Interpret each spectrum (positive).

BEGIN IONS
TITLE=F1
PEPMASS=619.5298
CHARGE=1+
109.1011 13 C8H13+
123.1171 13 C9H15+
263.2361 18 C18H31O+
337.2733 86 C21H37O3+
338.2775 23
339.2897 100 C21H39O3+
340.2921 29
475.9940 13
477.9887 26
540.0056 66
558.0154 28
601.5181 54 C39H69O4+ (H2O lost)
602.5215 26
619.5301 43 precursor
END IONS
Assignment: Ion C39H71O5+, likely [M+H]+ of C39H70O5; structure open. Likely class: Glycerolipids. Confidence 1.00. Observed at 672 s.

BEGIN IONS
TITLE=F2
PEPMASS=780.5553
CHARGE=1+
146.9810 14
184.0730 100 C5H15NO4P+
185.0758 7
283.2628 13 C18H35O2+
497.3087 5
523.3242 3
577.5183 6 C37H69O4+
599.4968 8
600.5057 5
639.5104 3
723.4929 14 C41H72O8P+ (C3H7N lost)
724.4956 6
END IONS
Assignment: [M+H]+ of PC 36:5, C44H78NO8P. Confidence 0.96. Observed at 694 s.

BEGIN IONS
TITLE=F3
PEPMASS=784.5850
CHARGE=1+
146.9811 17
184.0727 100 C5H15NO4P+
185.0765 6
577.5222 7
578.5212 3
599.5019 11 C39H67O4+ (C5H16NO4P lost)
600.5056 4
603.5344 4 C39H71O4+ (C5H12NO4P lost)
723.4929 14
724.4948 6
782.5673 24
784.5837 12 precursor
END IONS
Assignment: Ion C44H83NO8P+, likely [M+H]+ of C44H82NO8P; structure open. Confidence 0.98. Observed at 605 s.

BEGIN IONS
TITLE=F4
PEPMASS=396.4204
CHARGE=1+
102.0915 2 C5H12NO+
172.1692 13 C10H22NO+
256.2629 3 C16H34NO+ (C10H20 lost)
284.2854 3
396.4197 100 precursor
END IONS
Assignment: The ion is C26H54NO+. Confidence 0.98. Observed at 651 s.
Ranked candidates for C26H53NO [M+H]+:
- N-hexadecyldecanamide, CCCCCCCCCCCCCCCCNC(=O)CCCCCCCCC 0.43
- N-decylhexadecanamide, CCCCCCCCCCCCCCCC(=O)NCCCCCCCCCC 0.20
- CC(C)(C)CCCCCC(=O)NC(CC(C)(C)C)(CC(C)(C)C)CC(C)(C)C 0.08
- N-(7,7-dimethyloctyl)hexadecanamide, CCCCCCCCCCCCCCCC(=O)NCCCCCCC(C)(C)C 0.04
- something else 0.25

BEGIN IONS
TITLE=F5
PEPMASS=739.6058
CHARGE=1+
381.2979 100
382.3007 25
383.3071 3
603.5348 19 C39H71O4+ (C3H13NaO4 lost)
END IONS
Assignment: The ion is C42H84NaO8+. Confidence 0.96. Observed at 534 s.

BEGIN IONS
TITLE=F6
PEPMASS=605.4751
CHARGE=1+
321.2034 2 C17H30NaO4+
327.2488 8 C17H36NaO4+
349.2300 5
355.2849 7 C21H39O4+
356.2893 2
377.2621 2
383.3153 6 C23H43O4+
384.3229 3
405.2924 4
495.4422 11 C31H59O4+ (C4H7NaO2 lost)
496.4425 5
517.4232 7
605.4747 100 precursor
END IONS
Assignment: Ion formula probably C35H66NaO6+. Observed at 749 s.

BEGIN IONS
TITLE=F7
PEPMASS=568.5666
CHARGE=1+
60.0464 6
254.2821 5
266.2853 23
267.2874 6
282.3182 7
284.2942 100 C18H38NO+
285.2975 14
302.3042 12 C18H40NO2+
532.5438 4 C36H70NO+ (2 H2O lost)
550.5566 81 C36H72NO2+ (H2O lost)
551.5536 23
552.5715 5
566.5867 7
568.5634 13 precursor
END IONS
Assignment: [M+H]+ of Cer 36:0;O2, C36H73NO3; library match, given at the level the spectrum supports. Observed at 751 s.

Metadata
Source given for the study: food metagenome
Mass spectrometer: maXis
Setting: solid material, frozen
Method: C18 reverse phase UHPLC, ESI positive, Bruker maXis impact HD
Food category: food_source_plant
Extract: ethanol-water (19:1)
Material: Corn_raw
Project: GFOP - Food - Beverage - Data set 1
